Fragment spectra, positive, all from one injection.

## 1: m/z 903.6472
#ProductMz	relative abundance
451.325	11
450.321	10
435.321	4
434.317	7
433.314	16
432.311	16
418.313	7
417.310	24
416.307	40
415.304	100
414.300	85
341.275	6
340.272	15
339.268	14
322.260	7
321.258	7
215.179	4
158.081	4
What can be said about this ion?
No confident match or formula. Observed at 8.8 min.

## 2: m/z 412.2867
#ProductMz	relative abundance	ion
241.195	50	C18H25+
227.180	62	C17H23+
215.180	51
213.164	92	C16H21+
201.164	48	C15H21+
173.133	50	C13H17+
161.132	61	C12H17+
159.117	100	C12H15+
147.117	68	C11H15+
145.101	93	C11H13+
133.101	64	C10H13+
119.085	55	C9H11+
109.101	53	C8H13+
107.085	73	C8H11+
105.070	56	C8H9+
95.085	95	C7H11+
93.070	55	C7H9+
81.070	65	C6H9+
Best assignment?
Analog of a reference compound (CC12CCC(O)CC1=CCC1C2CCC2(C)C(Nc3cc(C(=O)O)ccc3O)CCC12); mass difference -13.9793, +H2 -O. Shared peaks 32, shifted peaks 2. Ion C26H38NO3+, neutral C26H37NO3. Treat the relationship as a lead only. Observed at 8.6 min.

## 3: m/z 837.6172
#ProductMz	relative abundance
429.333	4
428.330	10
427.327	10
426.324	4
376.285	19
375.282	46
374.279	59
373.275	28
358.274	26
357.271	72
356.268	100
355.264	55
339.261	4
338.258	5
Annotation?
Unknown. Observed at 8.5 min.

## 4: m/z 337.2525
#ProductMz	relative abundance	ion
337.253	14	precursor
319.242	19	C24H31+
237.164	5	C18H21+
227.143	45	C16H19O+
225.164	4	C17H21+
223.149	7	C17H19+
211.148	6	C16H19+
209.133	100	C16H17+
199.148	7	C15H19+
183.117	10	C14H15+
171.117	7	C13H15+
159.117	5	C12H15+
157.101	7	C12H13+
155.086	4	C12H11+
143.086	4	C11H11+
95.086	4
85.065	7	C5H9O+
81.070	6	C6H9+
Annotation?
Ion formula probably C24H33O+. Possibly formed in the source. Observed at 8.5 min.

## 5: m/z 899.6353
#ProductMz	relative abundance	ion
432.312	17	C26H42NO4+
414.301	100	C26H40NO3+
339.269	14	C24H35O+
321.258	8	C24H33+
215.180	4
201.164	5	C15H21+
175.148	3
158.081	4	C7H12NO3+
Best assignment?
Composition C52H87N2O10+; not identified further. Class: Steroids and steroid derivatives. Observed at 8.6 min.
Candidates for C26H43NO5 [2M+H]+, with the chance of each: glycodeoxycholic acid, CC(CCC(=O)NCC(=O)O)C1CCC2C3CCC4CC(O)CCC4(C)C3CC(O)C12C (0.30); Glycoursodeoxycholic acid, CC(CCC(=O)NCC(=O)O)C1CCC2C3C(O)CC4CC(O)CCC4(C)C3CCC12C (0.29); Glycohyodeoxycholic acid, CC(CCC(=O)NCC(=O)O)C1CCC2C3CC(O)C4CC(O)CCC4(C)C3CCC12C (0.04); not listed (0.37)

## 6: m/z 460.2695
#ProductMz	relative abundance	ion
460.269	100	precursor
208.133	45	C12H18NO2+
180.138	12	C11H18NO+
166.087	12	C9H12NO2+
159.117	14	C12H15+
157.101	9	C12H13+
154.086	34	C8H12NO2+
150.092	12	C9H12NO+
145.101	13	C11H13+
120.081	28	C8H10N+
119.086	11	C9H11+
110.097	9	C7H12N+
107.086	12	C8H11+
105.070	10	C8H9+
99.044	10	C5H7O2+
98.060	67	C5H8NO+
93.070	8	C7H9+
81.070	9	C6H9+
Which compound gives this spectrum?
Composition C26H38NO6+; not identified further. Observed at 8.6 min.

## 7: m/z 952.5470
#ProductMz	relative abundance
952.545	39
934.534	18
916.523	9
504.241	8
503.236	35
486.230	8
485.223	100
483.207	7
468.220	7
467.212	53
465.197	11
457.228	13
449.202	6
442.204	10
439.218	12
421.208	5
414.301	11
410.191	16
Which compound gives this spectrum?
No annotation. Observed at 8.8 min.

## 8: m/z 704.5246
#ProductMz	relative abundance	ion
563.515	100	C33H72O4P+
508.248	10
507.254	4
415.312	4
414.308	8
414.226	9	C17H37NO8P+
322.161	6
294.286	4
135.119	4
123.119	3
121.103	5
109.103	7
97.103	4
95.087	14
83.087	6
81.071	11
What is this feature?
Composition C38H75NO8P+; not identified further. Class: Glycerophospholipids. Observed at 8.6 min.

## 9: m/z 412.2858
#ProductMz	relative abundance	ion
412.285	28	precursor
337.252	54	C24H33O+
319.242	47	C24H31+
253.228	42
227.180	24	C17H23+
213.164	26	C16H21+
199.148	21	C15H19+
159.117	29	C12H15+
158.081	40	C7H12NO3+
157.101	30	C12H13+
145.101	25	C11H13+
140.143	100
131.085	31	C10H11+
119.086	23	C9H11+
107.085	20	C8H11+
105.070	48	C8H9+
81.070	20	C6H9+
76.039	69	C2H6NO2+
Which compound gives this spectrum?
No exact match. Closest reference: Glycoursodeoxycholic acid, CC(CCC(=O)NCC(=O)O)C1CCC2C3C(O)CC4CC(O)CCC4(C)C3CCC12C ([M+H-2H2O]+ 414.3003), shifted by -2.0157 (-H2). 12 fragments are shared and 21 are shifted. Ion formula C26H38NO3+. Treat the relationship as a lead only. Observed at 8.7 min.

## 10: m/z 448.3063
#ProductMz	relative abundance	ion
430.296	35	C26H40NO4+
412.285	30	C26H38NO3+
355.263	55	C24H35O2+
337.253	100	C24H33O+
319.242	31	C24H31+
241.159	11	C17H21O+
229.158	11	C16H21O+
227.180	16	C17H23+
227.142	8
225.164	8	C17H21+
223.148	8	C17H19+
213.164	28	C16H21+
211.148	13	C16H19+
199.148	13	C15H19+
159.117	13	C12H15+
158.081	14	C7H12NO3+
121.101	9	C9H13+
76.039	29	C2H6NO2+
Best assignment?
[M+H-H2O]+, C26H43NO6, CC(CCC(=O)NCC(=O)O)C1CCC2C3C(O)CC4CC(O)CCC4(C)C3CC(O)C12C, glycocholic acid [level 2] Alternative with the same formula: glycohyocholic acid (CC(CCC(=O)NCC(=O)O)C1CCC2C3C(O)C(O)C4CC(O)CCC4(C)C3CCC12C). (Steroids and steroid derivatives). Observed at 8.7 min.

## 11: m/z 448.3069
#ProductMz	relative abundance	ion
412.284	56	C26H38NO3+
337.252	100	C24H33O+
328.227	17	C21H30NO2+
319.242	56	C24H31+
309.258	16	C23H33+
255.211	15	C19H27+
227.180	20	C17H23+
227.143	47	C16H19O+
213.164	38	C16H21+
211.148	18	C16H19+
209.132	55	C16H17+
199.148	32	C15H19+
159.117	24	C12H15+
158.081	40	C7H12NO3+
147.117	14	C11H15+
145.101	15	C11H13+
107.085	16	C8H11+
76.039	40	C2H6NO2+
What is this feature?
Composition C26H42NO5+; not identified further. Class: Steroids and steroid derivatives. Observed at 8.5 min.

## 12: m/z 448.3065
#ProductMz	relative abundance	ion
360.217	100	C21H30NO4+
337.253	18	C24H33O+
316.228	13	C20H30NO2+
255.211	14	C19H27+
187.112	15	C13H15O+
185.133	15	C14H17+
180.139	23	C11H18NO+
159.117	39	C12H15+
157.101	15	C12H13+
154.086	37	C8H12NO2+
145.101	49	C11H13+
128.107	77	C7H14NO+
119.086	12	C9H11+
110.096	36	C7H12N+
105.070	14	C8H9+
98.060	45	C5H8NO+
93.070	13	C7H9+
69.070	12	C5H9+
What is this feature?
Composition C26H42NO5+; not identified further. Observed at 8.7 min.

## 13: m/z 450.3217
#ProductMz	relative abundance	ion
414.300	100	C26H40NO3+
339.268	52	C24H35O+
321.258	38	C24H33+
229.195	9	C17H25+
229.159	14	C16H21O+
225.164	10	C17H21+
215.180	26	C16H23+
211.148	15	C16H19+
201.164	12	C15H21+
161.132	12	C12H17+
158.081	16	C7H12NO3+
149.133	11	C11H17+
147.117	12	C11H15+
135.117	16	C10H15+
121.101	10	C9H13+
107.085	9	C8H11+
81.070	8	C6H9+
76.039	26	C2H6NO2+
What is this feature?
Composition C26H44NO5+; not identified further. Class: Steroids and steroid derivatives. Observed at 8.8 min.

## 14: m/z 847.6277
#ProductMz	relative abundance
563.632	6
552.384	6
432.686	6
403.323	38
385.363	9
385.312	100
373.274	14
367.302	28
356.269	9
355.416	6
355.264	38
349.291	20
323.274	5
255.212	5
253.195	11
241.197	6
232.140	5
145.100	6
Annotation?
Unknown. Observed at 8.5 min.

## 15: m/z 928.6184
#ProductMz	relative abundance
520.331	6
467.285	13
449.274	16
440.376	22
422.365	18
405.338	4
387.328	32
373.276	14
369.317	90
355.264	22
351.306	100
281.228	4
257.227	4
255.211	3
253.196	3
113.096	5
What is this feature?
Unassigned. Observed at 8.5 min.

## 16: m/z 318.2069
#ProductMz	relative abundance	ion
318.208	26	precursor
208.133	11	C12H18NO2+
159.117	12	C12H15+
145.101	35	C11H13+
133.101	11	C10H13+
121.101	12	C9H13+
119.086	18	C9H11+
109.065	8	C7H9O+
107.086	19	C8H11+
105.070	17	C8H9+
99.044	10	C5H7O2+
98.060	100	C5H8NO+
95.085	13	C7H11+
95.049	9	C6H7O+
93.070	22	C7H9+
91.054	11	C7H7+
81.070	27	C6H9+
81.033	11	C5H5O+
Best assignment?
Composition C19H28NO3+; not identified further. Observed at 8.7 min.

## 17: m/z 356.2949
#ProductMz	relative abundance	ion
201.164	61	C15H21+
175.149	43	C13H19+
161.133	72	C12H17+
159.117	73	C12H15+
149.133	61	C11H17+
147.117	67	C11H15+
145.101	59	C11H13+
135.117	82	C10H15+
133.101	61	C10H13+
121.101	73	C9H13+
119.086	67	C9H11+
109.101	57	C8H13+
107.086	100	C8H11+
105.070	84	C8H9+
100.076	65	C5H10NO+
95.086	88	C7H11+
93.070	76	C7H9+
81.070	93	C6H9+
Best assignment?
C24H38NO+; most likely C24H41NO3 as [M+H-2H2O]+. No structure assigned. Observed at 8.7 min.
Candidates, with the chance of each: CC(CCC(N)=O)C1CCC2C3CC=C4CC(O)CCC4(C)C3CCC12C as [M+H-H2O]+ (0.09); CC(CCC(N)=O)C1CCC2C3CC(O)C4CC(O)CCC4(C)C3CCC12C as [M+H-2H2O]+ (in silico) (0.05); not listed (0.86)

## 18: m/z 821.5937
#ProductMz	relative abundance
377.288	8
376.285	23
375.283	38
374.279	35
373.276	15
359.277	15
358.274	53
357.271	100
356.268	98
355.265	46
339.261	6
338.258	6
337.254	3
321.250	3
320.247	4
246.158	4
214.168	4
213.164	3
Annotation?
Unassigned. Observed at 8.5 min.

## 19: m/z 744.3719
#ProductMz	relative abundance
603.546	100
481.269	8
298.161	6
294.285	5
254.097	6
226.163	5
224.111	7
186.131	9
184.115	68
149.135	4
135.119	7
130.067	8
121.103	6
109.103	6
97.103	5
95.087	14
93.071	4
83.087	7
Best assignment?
Unassigned. Observed at 8.7 min.

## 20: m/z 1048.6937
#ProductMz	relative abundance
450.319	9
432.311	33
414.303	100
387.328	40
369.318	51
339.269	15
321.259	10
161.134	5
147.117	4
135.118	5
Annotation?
No annotation. Observed at 8.6 min.

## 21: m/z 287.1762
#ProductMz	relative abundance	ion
270.149	100	C17H20NO2+
228.139	34	C15H18NO+
226.160	11	C16H20N+
224.144	8	C16H18N+
215.155	8	C14H19N2+
214.159	17	C15H20N+
200.144	21	C14H18N+
182.097	8	C13H12N+
170.097	7	C12H12N+
168.081	21	C12H10N+
167.073	7
159.092	12	C10H11N2+
158.084	7
156.081	6	C11H10N+
144.081	14	C10H10N+
130.065	17	C9H8N+
86.097	8	C5H12N+
67.054	5	C5H7+
Which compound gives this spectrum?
Formula C17H22N2O2 ([M+H]+), rings plus double bonds: 8. No structure assigned. Observed at 8.7 min.

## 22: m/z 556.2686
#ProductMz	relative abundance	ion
496.245	100	C26H39ClNO6+
478.235	12	C26H37ClNO5+
442.259	8	C26H36NO5+
398.269	6	C25H36NO3+
316.227	20	C20H30NO2+
268.155	14	C14H22NO4+
208.133	10	C12H18NO2+
185.133	6	C14H17+
180.138	12	C11H18NO+
161.133	6	C12H17+
159.117	7	C12H15+
154.086	25	C8H12NO2+
145.101	7	C11H13+
145.005	9	C6H6ClO2+
128.107	17	C7H14NO+
119.086	6	C9H11+
110.096	13	C7H12N+
98.060	38	C5H8NO+
What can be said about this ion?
C28H43ClNO8+; most likely C28H42ClNO8 as [M+H]+. No structure assigned. Observed at 8.5 min.
Candidates for C28H42ClNO8 [M+H]+, with the chance of each: Spliceostatin F, CC(=O)OC(C)C=CC(=O)NC1CC(C)C(CC=C(C)C=CC2CC(O)(CCl)CC(CC(=O)O)O2)OC1C (0.18); not listed (0.82)

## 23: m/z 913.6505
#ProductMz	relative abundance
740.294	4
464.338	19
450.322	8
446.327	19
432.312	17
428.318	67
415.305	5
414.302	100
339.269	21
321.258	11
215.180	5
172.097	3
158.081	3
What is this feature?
Unknown. Observed at 8.8 min.

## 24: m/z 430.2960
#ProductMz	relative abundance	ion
430.295	33	precursor
412.285	32	C26H38NO3+
355.263	51	C24H35O2+
337.253	100	C24H33O+
319.242	35	C24H31+
241.159	12	C17H21O+
229.159	13	C16H21O+
227.180	18	C17H23+
225.164	11	C17H21+
213.164	35	C16H21+
211.148	14	C16H19+
209.133	11	C16H17+
199.148	15	C15H19+
159.117	21	C12H15+
158.081	24	C7H12NO3+
133.101	12	C10H13+
107.086	12	C8H11+
76.039	43	C2H6NO2+
What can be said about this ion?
Composition C26H40NO4+; not identified further. Class: Steroids and steroid derivatives. Observed at 8.7 min.

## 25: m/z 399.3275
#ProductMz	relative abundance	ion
399.327	36	precursor
381.316	100	C27H41O+
363.305	46	C27H39+
255.211	46	C19H27+
253.196	63	C19H25+
227.180	46	C17H23+
213.164	48	C16H21+
199.148	51	C15H19+
159.117	66	C12H15+
147.117	42	C11H15+
145.101	91	C11H13+
135.117	37	C10H15+
127.112	70	C8H15O+
119.086	37	C9H11+
109.101	80	C8H13+
107.086	53	C8H11+
95.086	54	C7H11+
81.070	38	C6H9+
Best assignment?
Composition C27H43O2+; not identified further. Class: Steroids and steroid derivatives. Observed at 8.5 min.

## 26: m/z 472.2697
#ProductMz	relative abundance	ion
412.249	89	C25H34NO4+
208.134	15	C12H18NO2+
185.096	21	C13H13O+
175.112	15	C12H15O+
173.096	17	C12H13O+
161.096	22	C11H13O+
154.086	77	C8H12NO2+
145.101	16	C11H13+
135.080	32	C9H11O+
133.101	28	C10H13+
128.107	60	C7H14NO+
121.065	21	C8H9O+
110.096	44	C7H12N+
109.065	35	C7H9O+
109.028	47	C6H5O2+
99.044	17	C5H7O2+
98.060	100	C5H8NO+
95.049	25	C6H7O+
What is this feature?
Composition C27H38NO6+; not identified further. Observed at 8.4 min.
Candidates, with the chance of each: CC(=O)OC(C)C=CC(=O)NC1CC(C)C(CC=C(C)C=CC2OC(C)(O)CC3(CO3)C2O)OC1C as [M+H-2H2O]+ (0.09); C=C1CC2(CO2)C(O)C(C=CC(C)=CCC2OC(C)C(NC(=O)C=CC(C)OC(C)=O)CC2C)O1 as [M+H-H2O]+ (0.08); not listed (0.83)

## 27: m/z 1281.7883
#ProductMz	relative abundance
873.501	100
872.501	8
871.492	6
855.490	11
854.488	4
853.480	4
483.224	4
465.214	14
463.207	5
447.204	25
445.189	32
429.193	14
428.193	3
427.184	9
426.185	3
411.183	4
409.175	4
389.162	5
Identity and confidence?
No confident match or formula. Observed at 8.5 min.

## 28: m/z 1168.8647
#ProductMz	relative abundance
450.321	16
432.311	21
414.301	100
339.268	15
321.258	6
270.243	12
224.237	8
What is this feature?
No confident match or formula. Observed at 8.8 min.

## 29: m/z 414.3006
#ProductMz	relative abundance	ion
340.272	93
322.261	74
216.183	56
215.180	39	C16H23+
202.167	61
201.164	48	C15H21+
176.152	34
175.148	31	C13H19+
162.136	27
161.132	31	C12H17+
158.081	62	C7H12NO3+
147.117	33	C11H15+
135.117	29	C10H15+
133.101	27	C10H13+
107.085	27	C8H11+
95.085	27	C7H11+
81.070	34	C6H9+
76.039	100	C2H6NO2+
Identity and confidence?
Composition C26H40NO3+; not identified further. Possibly formed in the source. Observed at 8.6 min.

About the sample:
Species: Burkholderia
Mass spectrometer: Orbitrap ID-X
Medium: 2S4G
Method: Orbitrap ID-X LC-MS/MS
Extract: butanol
Data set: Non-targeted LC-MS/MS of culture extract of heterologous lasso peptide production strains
